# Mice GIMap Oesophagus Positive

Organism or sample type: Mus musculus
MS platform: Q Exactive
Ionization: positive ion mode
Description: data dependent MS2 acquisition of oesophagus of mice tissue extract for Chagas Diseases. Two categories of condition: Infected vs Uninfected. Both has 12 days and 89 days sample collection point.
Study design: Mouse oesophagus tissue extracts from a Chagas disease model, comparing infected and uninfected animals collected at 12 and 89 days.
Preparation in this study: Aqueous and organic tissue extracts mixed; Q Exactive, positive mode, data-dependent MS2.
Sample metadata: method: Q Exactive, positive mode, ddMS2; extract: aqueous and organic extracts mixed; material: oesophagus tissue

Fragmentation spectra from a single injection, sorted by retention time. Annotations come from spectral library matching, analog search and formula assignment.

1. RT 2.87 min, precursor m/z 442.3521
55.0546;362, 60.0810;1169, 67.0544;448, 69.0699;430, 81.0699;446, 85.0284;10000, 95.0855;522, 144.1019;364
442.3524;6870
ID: [M+H]+ of CAR 18:1;O, C25H47NO5 (rule-based lipid annotation). Only the carbons, unsaturation and extra oxygens of the chain are known.
Annotated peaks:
  m/z 60.0810 C3H10N+
  m/z 67.0544 C5H7+
  m/z 69.0699 C5H9+
  m/z 81.0699 C6H9+
  m/z 85.0284 C4H5O2+
  m/z 95.0855 C7H11+
  m/z 442.3524 precursor

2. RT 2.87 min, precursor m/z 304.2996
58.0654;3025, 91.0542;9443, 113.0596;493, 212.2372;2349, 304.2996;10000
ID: Composition C21H38N+; not identified further.
Annotated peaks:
  m/z 58.0654 C3H8N+
  m/z 91.0542 C7H7+
  m/z 212.2372 C14H30N+ (C7H8 lost)
  m/z 304.2996 precursor

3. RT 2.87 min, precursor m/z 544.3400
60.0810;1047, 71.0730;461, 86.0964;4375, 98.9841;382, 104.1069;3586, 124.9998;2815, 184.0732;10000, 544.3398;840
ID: lysophosphatidylcholine; LPC 20:4; C28H50NO7P; [M+H]+.
Annotated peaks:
  m/z 60.0810 C3H10N+
  m/z 86.0964 C5H12N+
  m/z 104.1069 C5H14NO+
  m/z 124.9998 C2H6O4P+
  m/z 184.0732 C5H15NO4P+
  m/z 544.3398 precursor

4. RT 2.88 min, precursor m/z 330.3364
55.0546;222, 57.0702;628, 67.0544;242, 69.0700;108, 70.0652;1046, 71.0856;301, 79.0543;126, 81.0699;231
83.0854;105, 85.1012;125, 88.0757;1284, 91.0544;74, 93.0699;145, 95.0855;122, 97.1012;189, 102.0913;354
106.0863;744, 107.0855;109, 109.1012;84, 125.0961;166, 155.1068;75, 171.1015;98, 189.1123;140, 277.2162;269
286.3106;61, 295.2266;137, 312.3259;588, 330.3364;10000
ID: Level 3: related to the [M+H]+ ion of 2,2'-(Tetradecylimino)diethanol, CCCCCCCCCCCCCCN(CCO)CCO, with +C2H4 (+28.0313 Da). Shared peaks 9, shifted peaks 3. Likely C20H43NO2, observed as [M+H]+. The formula is firmer than the structure.
Annotated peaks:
  m/z 55.0546 C4H7+
  m/z 57.0702 C4H9+
  m/z 69.0700 C5H9+
  m/z 70.0652 C4H8N+
  m/z 71.0856 C5H11+
  m/z 83.0854 C6H11+
  m/z 85.1012 C6H13+
  m/z 88.0757 C4H10NO+
  m/z 97.1012 C7H13+
  m/z 102.0913 C5H12NO+
  m/z 106.0863 C4H12NO2+
  m/z 286.3106 C18H40NO+ (C2H4O lost)
  m/z 312.3259 C20H42NO+ (H2O lost)
  m/z 330.3364 precursor

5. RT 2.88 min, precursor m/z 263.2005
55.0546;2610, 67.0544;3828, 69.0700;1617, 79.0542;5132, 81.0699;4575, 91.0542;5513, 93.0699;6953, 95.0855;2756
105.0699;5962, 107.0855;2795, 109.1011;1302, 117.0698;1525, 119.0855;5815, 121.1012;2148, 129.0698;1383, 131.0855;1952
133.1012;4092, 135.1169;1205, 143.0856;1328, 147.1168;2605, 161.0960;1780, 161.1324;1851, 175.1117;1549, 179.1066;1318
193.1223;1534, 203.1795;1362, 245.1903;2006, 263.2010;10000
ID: Composition C17H27O2+; not identified further.
Annotated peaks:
  m/z 55.0546 C4H7+
  m/z 67.0544 C5H7+ (C12H20O2 lost)
  m/z 69.0700 C5H9+ (C12H18O2 lost)
  m/z 79.0542 C6H7+ (C11H20O2 lost)
  m/z 81.0699 C6H9+ (C11H18O2 lost)
  m/z 91.0542 C7H7+ (C10H20O2 lost)
  m/z 93.0699 C7H9+ (C10H18O2 lost)
  m/z 95.0855 C7H11+ (C10H16O2 lost)
  m/z 105.0699 C8H9+ (C9H18O2 lost)
  m/z 107.0855 C8H11+ (C9H16O2 lost)
  m/z 109.1011 C8H13+ (C9H14O2 lost)
  m/z 117.0698 C9H9+ (C8H18O2 lost)
  m/z 119.0855 C9H11+ (C8H16O2 lost)
  m/z 121.1012 C9H13+ (C8H14O2 lost)
  m/z 129.0698 C10H9+ (C7H18O2 lost)
  m/z 131.0855 C10H11+ (C7H16O2 lost)
  m/z 133.1012 C10H13+ (C7H14O2 lost)
  m/z 135.1169 C10H15+ (C7H12O2 lost)
  m/z 143.0856 C11H11+ (C6H16O2 lost)
  m/z 147.1168 C11H15+ (C6H12O2 lost)
  m/z 161.0960 C11H13O+ (C6H14O lost)
  m/z 161.1324 C12H17+ (C5H10O2 lost)
  m/z 175.1117 C12H15O+ (C5H12O lost)
  m/z 179.1066 C11H15O2+ (C6H12 lost)
  m/z 193.1223 C12H17O2+ (C5H10 lost)
  m/z 203.1795 C15H23+ (C2H4O2 lost)
  m/z 245.1903 C17H25O+ (H2O lost)
  m/z 263.2010 precursor

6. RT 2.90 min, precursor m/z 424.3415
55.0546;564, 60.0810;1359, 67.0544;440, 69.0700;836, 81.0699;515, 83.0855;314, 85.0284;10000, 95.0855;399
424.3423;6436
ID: Composition C25H46NO4+; not identified further.
Annotated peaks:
  m/z 55.0546 C4H7+
  m/z 60.0810 C3H10N+
  m/z 67.0544 C5H7+
  m/z 69.0700 C5H9+
  m/z 81.0699 C6H9+
  m/z 85.0284 C4H5O2+
  m/z 424.3423 precursor

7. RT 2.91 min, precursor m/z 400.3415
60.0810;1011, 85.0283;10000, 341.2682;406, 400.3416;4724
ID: Composition C23H46NO4+; not identified further.
Annotated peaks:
  m/z 60.0810 C3H10N+
  m/z 85.0283 C4H5O2+
  m/z 341.2682 C20H37O4+ (C3H9N lost)
  m/z 400.3416 precursor

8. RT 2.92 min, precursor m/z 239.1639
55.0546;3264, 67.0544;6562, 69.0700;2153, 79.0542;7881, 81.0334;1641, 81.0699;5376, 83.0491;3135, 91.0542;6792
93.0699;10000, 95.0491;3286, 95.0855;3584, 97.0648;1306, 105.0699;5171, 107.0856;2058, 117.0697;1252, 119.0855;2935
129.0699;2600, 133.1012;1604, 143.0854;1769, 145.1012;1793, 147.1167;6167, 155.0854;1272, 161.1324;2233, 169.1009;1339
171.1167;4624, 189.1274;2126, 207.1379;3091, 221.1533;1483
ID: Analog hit: 5-[2-(furan-3-yl)ethyl]-8-hydroxy-5,6,8a-trimethyl-3,4,4a,6,7,8-hexahydronaphthalene-1-carboxylic acid | CC1CC(O)C2(C)C(C(=O)O)=CCCC2C1(C)CCc1ccoc1 | [M+H-H2O]+ | delta -76.0313 | -C6H4. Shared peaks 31, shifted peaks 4. That gives C14H23O3+. The formula is firmer than the structure.
Annotated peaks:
  m/z 55.0546 C4H7+ (C10H16O3 lost)
  m/z 67.0544 C5H7+ (C9H16O3 lost)
  m/z 69.0700 C5H9+ (C9H14O3 lost)
  m/z 79.0542 C6H7+ (C8H16O3 lost)
  m/z 81.0334 C5H5O+ (C9H18O2 lost)
  m/z 81.0699 C6H9+ (C8H14O3 lost)
  m/z 83.0491 C5H7O+ (C9H16O2 lost)
  m/z 91.0542 C7H7+ (C7H16O3 lost)
  m/z 93.0699 C7H9+ (C7H14O3 lost)
  m/z 95.0491 C6H7O+ (C8H16O2 lost)
  m/z 95.0855 C7H11+ (C7H12O3 lost)
  m/z 97.0648 C6H9O+ (C8H14O2 lost)
  m/z 105.0699 C8H9+ (C6H14O3 lost)
  m/z 107.0856 C8H11+ (C6H12O3 lost)
  m/z 117.0697 C9H9+ (C5H14O3 lost)
  m/z 119.0855 C9H11+ (C5H12O3 lost)
  m/z 129.0699 C10H9+ (C4H14O3 lost)
  m/z 133.1012 C10H13+ (C4H10O3 lost)
  m/z 143.0854 C11H11+ (C3H12O3 lost)
  m/z 145.1012 C11H13+ (C3H10O3 lost)
  m/z 147.1167 C11H15+ (C3H8O3 lost)
  m/z 155.0854 C12H11+ (C2H12O3 lost)
  m/z 169.1009 C13H13+ (CH10O3 lost)
  m/z 171.1167 C13H15+ (CH8O3 lost)

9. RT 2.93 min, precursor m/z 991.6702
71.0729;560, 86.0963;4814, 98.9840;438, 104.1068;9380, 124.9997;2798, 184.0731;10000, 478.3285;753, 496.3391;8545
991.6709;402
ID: Composition C48H101N2O14P2+; not identified further.
Annotated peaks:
  m/z 86.0963 C5H12N+
  m/z 98.9840 H4O4P+
  m/z 104.1068 C5H14NO+
  m/z 124.9997 C2H6O4P+
  m/z 184.0731 C5H15NO4P+
  m/z 478.3285 C24H49NO6P+
  m/z 496.3391 C24H51NO7P+
  m/z 991.6709 precursor

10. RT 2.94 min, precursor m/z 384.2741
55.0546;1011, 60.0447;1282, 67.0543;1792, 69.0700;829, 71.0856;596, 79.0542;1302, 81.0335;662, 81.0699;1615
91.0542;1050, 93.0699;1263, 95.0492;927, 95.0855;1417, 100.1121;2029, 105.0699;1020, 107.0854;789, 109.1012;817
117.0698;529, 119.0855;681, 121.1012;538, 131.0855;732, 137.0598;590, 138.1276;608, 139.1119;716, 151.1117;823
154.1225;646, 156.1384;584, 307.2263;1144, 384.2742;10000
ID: Composition C21H38NO5+; not identified further.
Annotated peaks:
  m/z 55.0546 C4H7+
  m/z 67.0543 C5H7+
  m/z 69.0700 C5H9+
  m/z 71.0856 C5H11+
  m/z 79.0542 C6H7+
  m/z 81.0335 C5H5O+
  m/z 81.0699 C6H9+
  m/z 91.0542 C7H7+
  m/z 93.0699 C7H9+
  m/z 95.0492 C6H7O+
  m/z 95.0855 C7H11+
  m/z 105.0699 C8H9+
  m/z 107.0854 C8H11+
  m/z 109.1012 C8H13+
  m/z 117.0698 C9H9+
  m/z 119.0855 C9H11+
  m/z 121.1012 C9H13+
  m/z 131.0855 C10H11+
  m/z 137.0598 C8H9O2+
  m/z 139.1119 C9H15O+
  m/z 151.1117 C10H15O+
  m/z 154.1225 C9H16NO+
  m/z 156.1384 C9H18NO+
  m/z 307.2263 C19H31O3+ (C2H7NO2 lost)
  m/z 384.2742 precursor

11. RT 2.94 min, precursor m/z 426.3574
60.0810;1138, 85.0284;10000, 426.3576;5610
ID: Composition C25H48NO4+; not identified further. Likely class: Fatty Acyls.
Annotated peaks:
  m/z 60.0810 C3H10N+
  m/z 85.0284 C4H5O2+
  m/z 426.3576 precursor

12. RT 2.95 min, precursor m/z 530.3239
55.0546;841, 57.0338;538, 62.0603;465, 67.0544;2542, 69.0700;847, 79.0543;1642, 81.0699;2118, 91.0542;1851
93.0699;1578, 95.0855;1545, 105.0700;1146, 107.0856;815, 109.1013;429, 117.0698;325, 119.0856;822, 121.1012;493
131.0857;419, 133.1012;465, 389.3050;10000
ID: [M+H]+ of LPE 22:4, C27H48NO7P (rule-based lipid annotation).
Annotated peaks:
  m/z 55.0546 C4H7+
  m/z 57.0338 C3H5O+
  m/z 62.0603 C2H8NO+
  m/z 67.0544 C5H7+
  m/z 69.0700 C5H9+
  m/z 79.0543 C6H7+
  m/z 81.0699 C6H9+
  m/z 91.0542 C7H7+
  m/z 93.0699 C7H9+
  m/z 95.0855 C7H11+
  m/z 105.0700 C8H9+
  m/z 107.0856 C8H11+
  m/z 109.1013 C8H13+
  m/z 119.0856 C9H11+
  m/z 121.1012 C9H13+
  m/z 131.0857 C10H11+
  m/z 133.1012 C10H13+
  m/z 389.3050 C25H41O3+ (C2H8NO4P lost)

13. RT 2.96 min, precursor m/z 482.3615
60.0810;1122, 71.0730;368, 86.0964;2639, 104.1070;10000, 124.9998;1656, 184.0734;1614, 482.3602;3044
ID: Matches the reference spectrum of LPC O-16:0: C24H52NO6P, ion [M+H]+. Branching and the place of the chain on the backbone are not determined.
Annotated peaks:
  m/z 60.0810 C3H10N+
  m/z 86.0964 C5H12N+
  m/z 104.1070 C5H14NO+
  m/z 124.9998 C2H6O4P+
  m/z 184.0734 C5H15NO4P+
  m/z 482.3602 precursor

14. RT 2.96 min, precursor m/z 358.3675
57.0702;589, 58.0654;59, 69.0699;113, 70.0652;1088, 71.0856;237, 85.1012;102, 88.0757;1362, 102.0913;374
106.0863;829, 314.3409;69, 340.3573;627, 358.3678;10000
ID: Composition C22H48NO2+; not identified further.
Annotated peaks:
  m/z 57.0702 C4H9+
  m/z 69.0699 C5H9+
  m/z 71.0856 C5H11+
  m/z 85.1012 C6H13+
  m/z 314.3409 C20H44NO+ (C2H4O lost)
  m/z 340.3573 C22H46NO+ (H2O lost)
  m/z 358.3678 precursor

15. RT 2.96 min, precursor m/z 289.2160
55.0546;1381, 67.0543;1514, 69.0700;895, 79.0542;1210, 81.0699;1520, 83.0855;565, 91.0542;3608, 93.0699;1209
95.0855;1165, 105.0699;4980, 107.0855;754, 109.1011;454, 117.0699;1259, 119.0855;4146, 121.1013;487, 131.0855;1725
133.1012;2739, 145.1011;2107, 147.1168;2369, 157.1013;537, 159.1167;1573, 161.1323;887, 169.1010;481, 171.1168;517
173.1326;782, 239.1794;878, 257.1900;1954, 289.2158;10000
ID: Composition C19H29O2+; not identified further.
Annotated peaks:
  m/z 55.0546 C4H7+
  m/z 67.0543 C5H7+
  m/z 69.0700 C5H9+
  m/z 79.0542 C6H7+
  m/z 81.0699 C6H9+
  m/z 83.0855 C6H11+
  m/z 91.0542 C7H7+ (C12H22O2 lost)
  m/z 93.0699 C7H9+ (C12H20O2 lost)
  m/z 95.0855 C7H11+ (C12H18O2 lost)
  m/z 105.0699 C8H9+ (C11H20O2 lost)
  m/z 107.0855 C8H11+ (C11H18O2 lost)
  m/z 109.1011 C8H13+ (C11H16O2 lost)
  m/z 117.0699 C9H9+ (C10H20O2 lost)
  m/z 119.0855 C9H11+ (C10H18O2 lost)
  m/z 121.1013 C9H13+ (C10H16O2 lost)
  m/z 131.0855 C10H11+ (C9H18O2 lost)
  m/z 133.1012 C10H13+ (C9H16O2 lost)
  m/z 145.1011 C11H13+ (C8H16O2 lost)
  m/z 147.1168 C11H15+ (C8H14O2 lost)
  m/z 157.1013 C12H13+ (C7H16O2 lost)
  m/z 159.1167 C12H15+ (C7H14O2 lost)
  m/z 161.1323 C12H17+ (C7H12O2 lost)
  m/z 171.1168 C13H15+ (C6H14O2 lost)
  m/z 173.1326 C13H17+ (C6H12O2 lost)
  m/z 239.1794 C18H23+ (CH6O2 lost)
  m/z 257.1900 C18H25O+ (CH4O lost)
  m/z 289.2158 precursor

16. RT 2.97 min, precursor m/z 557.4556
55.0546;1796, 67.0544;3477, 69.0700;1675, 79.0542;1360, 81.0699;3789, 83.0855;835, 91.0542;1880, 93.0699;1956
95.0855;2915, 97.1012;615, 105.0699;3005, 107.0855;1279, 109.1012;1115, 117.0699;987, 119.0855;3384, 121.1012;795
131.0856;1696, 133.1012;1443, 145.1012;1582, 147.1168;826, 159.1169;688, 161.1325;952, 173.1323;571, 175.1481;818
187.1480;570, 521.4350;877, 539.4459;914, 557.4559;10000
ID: Composition C36H61O4+; not identified further.
Annotated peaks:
  m/z 55.0546 C4H7+
  m/z 67.0544 C5H7+
  m/z 69.0700 C5H9+
  m/z 79.0542 C6H7+
  m/z 81.0699 C6H9+
  m/z 83.0855 C6H11+
  m/z 91.0542 C7H7+
  m/z 93.0699 C7H9+
  m/z 95.0855 C7H11+
  m/z 97.1012 C7H13+
  m/z 105.0699 C8H9+
  m/z 107.0855 C8H11+
  m/z 109.1012 C8H13+
  m/z 117.0699 C9H9+
  m/z 119.0855 C9H11+
  m/z 121.1012 C9H13+
  m/z 131.0856 C10H11+
  m/z 133.1012 C10H13+
  m/z 145.1012 C11H13+
  m/z 147.1168 C11H15+
  m/z 159.1169 C12H15+
  m/z 161.1325 C12H17+
  m/z 173.1323 C13H17+
  m/z 175.1481 C13H19+
  m/z 187.1480 C14H19+
  m/z 521.4350 C36H57O2+ (2 H2O lost)
  m/z 539.4459 C36H59O3+ (H2O lost)
  m/z 557.4559 precursor

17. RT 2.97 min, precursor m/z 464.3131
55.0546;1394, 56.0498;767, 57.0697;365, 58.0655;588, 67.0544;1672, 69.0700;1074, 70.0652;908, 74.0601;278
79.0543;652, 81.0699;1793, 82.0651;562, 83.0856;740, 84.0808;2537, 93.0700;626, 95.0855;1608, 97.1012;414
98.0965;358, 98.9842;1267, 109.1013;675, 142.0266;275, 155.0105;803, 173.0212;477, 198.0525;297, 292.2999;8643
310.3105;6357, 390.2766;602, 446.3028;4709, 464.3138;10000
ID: Ion C23H47NO6P+, likely [M+H]+ of C23H46NO6P; structure open. Likely class: Glycerophospholipids.
Possible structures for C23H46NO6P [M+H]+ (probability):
  13% CCCCCC=CCC=CCCCCCCCCNCCOP(=O)(O)OCC(O)CO (in silico)
  87% other
Annotated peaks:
  m/z 55.0546 C4H7+
  m/z 56.0498 C3H6N+
  m/z 57.0697 C4H9+
  m/z 58.0655 C3H8N+
  m/z 67.0544 C5H7+
  m/z 69.0700 C5H9+
  m/z 70.0652 C4H8N+
  m/z 79.0543 C6H7+
  m/z 81.0699 C6H9+
  m/z 82.0651 C5H8N+
  m/z 83.0856 C6H11+
  m/z 84.0808 C5H10N+
  m/z 93.0700 C7H9+
  m/z 95.0855 C7H11+
  m/z 97.1012 C7H13+
  m/z 98.0965 C6H12N+
  m/z 98.9842 H4O4P+
  m/z 109.1013 C8H13+
  m/z 155.0105 C3H8O5P+
  m/z 173.0212 C3H10O6P+
  m/z 292.2999 C20H38N+ (C3H9O6P lost)
  m/z 310.3105 C20H40NO+ (C3H7O5P lost)
  m/z 390.2766 C20H41NO4P+ (C3H6O2 lost)
  m/z 446.3028 C23H45NO5P+ (H2O lost)
  m/z 464.3138 precursor

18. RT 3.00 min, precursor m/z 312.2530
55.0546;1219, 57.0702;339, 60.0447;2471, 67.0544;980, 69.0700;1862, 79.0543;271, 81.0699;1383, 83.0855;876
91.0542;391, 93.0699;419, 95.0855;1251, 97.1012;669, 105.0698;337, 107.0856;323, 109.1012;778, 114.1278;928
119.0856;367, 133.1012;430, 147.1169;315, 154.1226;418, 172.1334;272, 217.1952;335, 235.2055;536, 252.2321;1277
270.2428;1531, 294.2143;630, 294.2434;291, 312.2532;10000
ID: Composition C18H34NO3+; not identified further.
Annotated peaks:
  m/z 55.0546 C4H7+
  m/z 57.0702 C4H9+
  m/z 60.0447 C2H6NO+
  m/z 67.0544 C5H7+
  m/z 69.0700 C5H9+
  m/z 79.0543 C6H7+
  m/z 81.0699 C6H9+
  m/z 83.0855 C6H11+
  m/z 91.0542 C7H7+
  m/z 93.0699 C7H9+
  m/z 95.0855 C7H11+
  m/z 97.1012 C7H13+
  m/z 105.0698 C8H9+
  m/z 107.0856 C8H11+
  m/z 109.1012 C8H13+
  m/z 114.1278 C7H16N+ (C11H18O3 lost)
  m/z 119.0856 C9H11+ (C9H23NO3 lost)
  m/z 133.1012 C10H13+ (C8H21NO3 lost)
  m/z 147.1169 C11H15+ (C7H19NO3 lost)
  m/z 154.1226 C9H16NO+ (C9H18O2 lost)
  m/z 172.1334 C9H18NO2+ (C9H16O lost)
  m/z 217.1952 C16H25+ (C2H9NO3 lost)
  m/z 235.2055 C16H27O+ (C2H7NO2 lost)
  m/z 252.2321 C16H30NO+ (C2H4O2 lost)
  m/z 270.2428 C16H32NO2+ (C2H2O lost)
  m/z 294.2434 C18H32NO2+ (H2O lost)
  m/z 312.2532 precursor

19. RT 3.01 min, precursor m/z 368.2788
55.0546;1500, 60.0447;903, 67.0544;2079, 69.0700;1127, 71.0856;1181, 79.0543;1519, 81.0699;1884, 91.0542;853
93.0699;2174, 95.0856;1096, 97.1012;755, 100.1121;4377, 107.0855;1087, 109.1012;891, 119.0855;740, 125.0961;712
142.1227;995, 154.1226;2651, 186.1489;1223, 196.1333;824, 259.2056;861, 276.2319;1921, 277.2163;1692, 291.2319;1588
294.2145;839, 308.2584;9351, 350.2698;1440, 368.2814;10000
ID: Composition C21H38NO4+; not identified further.
Annotated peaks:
  m/z 55.0546 C4H7+
  m/z 60.0447 C2H6NO+
  m/z 67.0544 C5H7+
  m/z 69.0700 C5H9+
  m/z 71.0856 C5H11+
  m/z 79.0543 C6H7+
  m/z 81.0699 C6H9+
  m/z 91.0542 C7H7+
  m/z 93.0699 C7H9+
  m/z 95.0856 C7H11+
  m/z 97.1012 C7H13+
  m/z 100.1121 C6H14N+
  m/z 107.0855 C8H11+
  m/z 109.1012 C8H13+
  m/z 119.0855 C9H11+
  m/z 125.0961 C8H13O+
  m/z 142.1227 C8H16NO+
  m/z 154.1226 C9H16NO+
  m/z 186.1489 C10H20NO2+ (C11H18O2 lost)
  m/z 196.1333 C11H18NO2+ (C10H20O2 lost)
  m/z 259.2056 C18H27O+ (C3H11NO3 lost)
  m/z 276.2319 C18H30NO+ (C3H8O3 lost)
  m/z 277.2163 C18H29O2+ (C3H9NO2 lost)
  m/z 291.2319 C19H31O2+ (C2H7NO2 lost)
  m/z 308.2584 C19H34NO2+ (C2H4O2 lost)
  m/z 350.2698 C21H36NO3+ (H2O lost)
  m/z 368.2814 precursor

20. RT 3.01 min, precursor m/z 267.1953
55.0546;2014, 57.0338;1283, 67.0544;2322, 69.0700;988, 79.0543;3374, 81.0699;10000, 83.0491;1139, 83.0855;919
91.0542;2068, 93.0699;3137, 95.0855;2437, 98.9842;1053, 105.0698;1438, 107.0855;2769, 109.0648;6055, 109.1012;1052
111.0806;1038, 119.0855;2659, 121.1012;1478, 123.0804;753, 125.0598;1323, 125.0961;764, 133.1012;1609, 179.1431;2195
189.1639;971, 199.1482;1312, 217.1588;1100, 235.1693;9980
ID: Composition C16H27O3+; not identified further.
Annotated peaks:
  m/z 55.0546 C4H7+
  m/z 57.0338 C3H5O+
  m/z 67.0544 C5H7+
  m/z 69.0700 C5H9+ (C11H18O3 lost)
  m/z 79.0543 C6H7+ (C10H20O3 lost)
  m/z 81.0699 C6H9+ (C10H18O3 lost)
  m/z 83.0491 C5H7O+ (C11H20O2 lost)
  m/z 83.0855 C6H11+ (C10H16O3 lost)
  m/z 91.0542 C7H7+ (C9H20O3 lost)
  m/z 93.0699 C7H9+ (C9H18O3 lost)
  m/z 95.0855 C7H11+ (C9H16O3 lost)
  m/z 105.0698 C8H9+ (C8H18O3 lost)
  m/z 107.0855 C8H11+ (C8H16O3 lost)
  m/z 109.0648 C7H9O+ (C9H18O2 lost)
  m/z 109.1012 C8H13+ (C8H14O3 lost)
  m/z 111.0806 C7H11O+ (C9H16O2 lost)
  m/z 119.0855 C9H11+ (C7H16O3 lost)
  m/z 121.1012 C9H13+ (C7H14O3 lost)
  m/z 123.0804 C8H11O+ (C8H16O2 lost)
  m/z 125.0598 C7H9O2+ (C9H18O lost)
  m/z 125.0961 C8H13O+ (C8H14O2 lost)
  m/z 133.1012 C10H13+ (C6H14O3 lost)
  m/z 179.1431 C12H19O+ (C4H8O2 lost)
  m/z 189.1639 C14H21+ (C2H6O3 lost)
  m/z 199.1482 C15H19+ (CH8O3 lost)
  m/z 217.1588 C15H21O+ (CH6O2 lost)
  m/z 235.1693 C15H23O2+ (CH4O lost)

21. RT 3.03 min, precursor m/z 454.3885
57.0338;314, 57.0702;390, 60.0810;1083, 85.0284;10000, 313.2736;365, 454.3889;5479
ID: acylcarnitine; CAR 20:1; C27H51NO4; [M+H]+.
Annotated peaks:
  m/z 60.0810 C3H10N+
  m/z 85.0284 C4H5O2+
  m/z 454.3889 precursor

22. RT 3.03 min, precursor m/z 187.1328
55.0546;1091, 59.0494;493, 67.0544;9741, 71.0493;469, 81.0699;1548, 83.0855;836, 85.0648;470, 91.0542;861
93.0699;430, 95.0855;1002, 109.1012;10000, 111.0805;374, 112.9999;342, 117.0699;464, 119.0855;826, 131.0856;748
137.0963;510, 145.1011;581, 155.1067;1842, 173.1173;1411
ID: Ion C10H19O3+, likely [M+H]+ of C10H18O3; structure open.
Possible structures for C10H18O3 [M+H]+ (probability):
  20% Methyl 9-oxononanoate, COC(=O)CCCCCCCC=O
  80% other
Annotated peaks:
  m/z 55.0546 C4H7+ (C6H12O3 lost)
  m/z 59.0494 C3H7O+ (C7H12O2 lost)
  m/z 67.0544 C5H7+ (C5H12O3 lost)
  m/z 71.0493 C4H7O+ (C6H12O2 lost)
  m/z 81.0699 C6H9+ (C4H10O3 lost)
  m/z 83.0855 C6H11+ (C4H8O3 lost)
  m/z 85.0648 C5H9O+ (C5H10O2 lost)
  m/z 91.0542 C7H7+ (C3H12O3 lost)
  m/z 93.0699 C7H9+ (C3H10O3 lost)
  m/z 95.0855 C7H11+ (C3H8O3 lost)
  m/z 109.1012 C8H13+ (C2H6O3 lost)
  m/z 117.0699 C9H9+ (CH10O3 lost)
  m/z 119.0855 C9H11+ (CH8O3 lost)
  m/z 137.0963 C9H13O+ (CH6O2 lost)
  m/z 155.1067 C9H15O2+ (CH4O lost)
  m/z 173.1173 C9H17O3+ (CH2 lost)
